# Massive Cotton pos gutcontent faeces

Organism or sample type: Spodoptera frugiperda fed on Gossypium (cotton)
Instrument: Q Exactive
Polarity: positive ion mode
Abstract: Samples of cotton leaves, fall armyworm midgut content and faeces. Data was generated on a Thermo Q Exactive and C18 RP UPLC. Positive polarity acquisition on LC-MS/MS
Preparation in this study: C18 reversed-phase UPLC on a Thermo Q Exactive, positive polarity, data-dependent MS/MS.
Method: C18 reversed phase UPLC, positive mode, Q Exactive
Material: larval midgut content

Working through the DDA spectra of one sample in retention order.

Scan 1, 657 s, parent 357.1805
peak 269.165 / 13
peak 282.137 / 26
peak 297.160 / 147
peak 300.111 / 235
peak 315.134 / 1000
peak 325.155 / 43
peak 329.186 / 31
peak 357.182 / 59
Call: Fragment formulas: 325.155 C19H21N2O3+, 315.134 C17H19N2O4+, 297.160 C18H21N2O2+. Ion C20H25N2O4+; neutral C20H24N2O4, RDBE 10; structure open.

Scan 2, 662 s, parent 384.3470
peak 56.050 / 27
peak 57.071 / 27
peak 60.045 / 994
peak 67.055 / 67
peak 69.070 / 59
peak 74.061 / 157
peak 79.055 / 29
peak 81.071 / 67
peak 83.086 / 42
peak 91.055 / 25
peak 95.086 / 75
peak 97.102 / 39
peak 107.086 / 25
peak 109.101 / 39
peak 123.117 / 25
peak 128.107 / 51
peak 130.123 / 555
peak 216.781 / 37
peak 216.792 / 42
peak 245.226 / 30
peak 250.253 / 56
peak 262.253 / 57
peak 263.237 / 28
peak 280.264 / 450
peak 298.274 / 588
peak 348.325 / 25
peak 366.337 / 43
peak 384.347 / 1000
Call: Peaks explained: 298.274 C18H36NO2+, 60.045 C2H6NO+. Ion formula C23H46NO3+; adduct and structure open.

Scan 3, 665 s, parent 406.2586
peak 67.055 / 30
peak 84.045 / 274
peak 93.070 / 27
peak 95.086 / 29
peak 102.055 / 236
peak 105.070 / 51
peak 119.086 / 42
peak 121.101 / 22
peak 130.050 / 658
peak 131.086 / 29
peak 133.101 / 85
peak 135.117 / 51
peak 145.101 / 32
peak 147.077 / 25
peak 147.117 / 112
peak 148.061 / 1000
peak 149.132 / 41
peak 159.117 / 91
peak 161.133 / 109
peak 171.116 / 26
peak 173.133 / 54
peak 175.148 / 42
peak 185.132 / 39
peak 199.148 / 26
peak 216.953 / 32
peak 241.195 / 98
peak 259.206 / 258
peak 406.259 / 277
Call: Peaks explained: 148.061 C5H10NO4+, 130.050 C5H8NO3+, 84.045 C4H6NO+. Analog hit: FA 16:3 amide of glutamic acid | [M+H]+ | delta +26.0157 | +C2H2. Formula C23H35NO5, [M+H]+. Most simply C2H2 more (two carbons and a double bond), position undetermined. The link is tentative.

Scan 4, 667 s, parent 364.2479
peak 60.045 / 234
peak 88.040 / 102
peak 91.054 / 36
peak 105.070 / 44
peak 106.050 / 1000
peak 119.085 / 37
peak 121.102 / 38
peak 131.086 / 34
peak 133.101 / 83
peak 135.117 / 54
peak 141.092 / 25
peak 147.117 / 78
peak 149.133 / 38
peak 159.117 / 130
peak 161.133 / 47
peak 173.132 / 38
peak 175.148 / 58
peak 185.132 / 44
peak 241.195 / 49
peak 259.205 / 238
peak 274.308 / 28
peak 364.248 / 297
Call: Fragments: 106.050 C3H8NO3+, 60.045 C2H6NO+. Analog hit: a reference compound | CCCCCCCCCCCC(=O)NC(CO)C(=O)O | [M+H]+ | delta +76.0313 | +C6H4. So [M+H]+ of C21H33NO4. The scaffold is a hypothesis.

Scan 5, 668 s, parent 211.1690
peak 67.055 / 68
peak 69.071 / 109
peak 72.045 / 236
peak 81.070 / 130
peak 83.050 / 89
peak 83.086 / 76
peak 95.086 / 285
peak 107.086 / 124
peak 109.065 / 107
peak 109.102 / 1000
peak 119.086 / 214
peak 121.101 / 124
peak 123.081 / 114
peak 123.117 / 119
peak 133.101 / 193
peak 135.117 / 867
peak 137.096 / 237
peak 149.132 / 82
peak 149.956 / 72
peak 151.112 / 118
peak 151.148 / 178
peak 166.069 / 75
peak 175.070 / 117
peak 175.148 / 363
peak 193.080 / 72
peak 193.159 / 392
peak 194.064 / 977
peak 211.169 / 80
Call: Main product ions: 193.159 C13H21O+, 175.148 C13H19+, 137.096 C9H13O+, 135.117 C10H15+, 109.102 C8H13+, 95.086 C7H11+. Ion formula C13H23O2+; adduct and structure open.

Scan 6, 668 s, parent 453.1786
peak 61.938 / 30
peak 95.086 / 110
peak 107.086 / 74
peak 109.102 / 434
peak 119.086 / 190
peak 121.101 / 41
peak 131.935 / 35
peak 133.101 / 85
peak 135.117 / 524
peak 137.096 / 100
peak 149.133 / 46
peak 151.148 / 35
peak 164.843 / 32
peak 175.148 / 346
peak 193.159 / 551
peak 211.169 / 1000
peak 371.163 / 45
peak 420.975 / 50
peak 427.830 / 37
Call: Fragment formulas: 211.169 C13H23O2+, 193.159 C13H21O+, 175.148 C13H19+, 135.117 C10H15+, 119.086 C9H11+, 109.102 C8H13+. Likely formula C19H32O10S ([M+H]+, ion C19H33O10S+). Likely class: Fatty Acyls.
Possible structures for C19H32O10S [M+H]+ (probability): CC1=CC(=O)CC(C)(C)C1CCC(C)OC1OC(COS(=O)(=O)O)C(O)C(O)C1O, p=0.11; CC1=CC(=O)CC(C)(C)C1CCC(C)OC1OC(CO)C(O)C(OS(=O)(=O)O)C1O (in silico), p=0.07; something else, p=0.82

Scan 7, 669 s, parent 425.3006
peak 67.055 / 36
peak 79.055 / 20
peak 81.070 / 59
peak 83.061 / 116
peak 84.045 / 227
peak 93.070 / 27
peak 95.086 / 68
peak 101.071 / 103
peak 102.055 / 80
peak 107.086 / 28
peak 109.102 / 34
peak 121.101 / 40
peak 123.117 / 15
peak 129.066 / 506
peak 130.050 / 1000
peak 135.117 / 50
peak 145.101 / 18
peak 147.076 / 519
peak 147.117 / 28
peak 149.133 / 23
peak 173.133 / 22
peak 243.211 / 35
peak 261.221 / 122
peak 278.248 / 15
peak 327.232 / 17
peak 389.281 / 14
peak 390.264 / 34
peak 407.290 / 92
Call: Main product ions: 147.076 C5H11N2O3+, 130.050 C5H8NO3+, 129.066 C5H9N2O2+, 101.071 C4H9N2O+, 84.045 C4H6NO+, 83.061 C4H7N2+. Likely formula C23H40N2O5 ([M+H]+, ion C23H41N2O5+). Likely class: Carboxylic acids and derivatives.

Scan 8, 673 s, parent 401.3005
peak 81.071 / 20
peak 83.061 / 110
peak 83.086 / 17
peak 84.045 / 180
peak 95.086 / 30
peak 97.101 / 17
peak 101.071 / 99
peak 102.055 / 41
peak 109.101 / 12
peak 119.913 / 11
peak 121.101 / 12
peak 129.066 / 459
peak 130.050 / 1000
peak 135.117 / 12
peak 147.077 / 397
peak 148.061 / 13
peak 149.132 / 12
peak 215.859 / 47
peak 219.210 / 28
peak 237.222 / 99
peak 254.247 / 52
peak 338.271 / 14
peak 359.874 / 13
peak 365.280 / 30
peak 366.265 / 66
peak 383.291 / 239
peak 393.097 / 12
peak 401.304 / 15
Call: Main product ions: 130.050 C5H8NO3+, 129.066 C5H9N2O2+. Likely formula C21H40N2O5 ([M+H]+, ion C21H41N2O5+). Likely class: Carboxylic acids and derivatives.
Possible structures for C21H40N2O5 [M+H]+ (probability): CCCCCCCCC(O)CCCCCCC(=O)NC(CCC(N)=O)C(=O)O (in silico), p=0.09; 3-hydroxyhexadecanoyl glutamine, CCCCCCCCCCCCCC(O)CC(=O)NC(CCC(N)=O)C(=O)O (in silico), p=0.07; NC(=O)CCC(NC(=O)CCCCCCCCCCCCCCCO)C(=O)O (in silico), p=0.05; something else, p=0.79
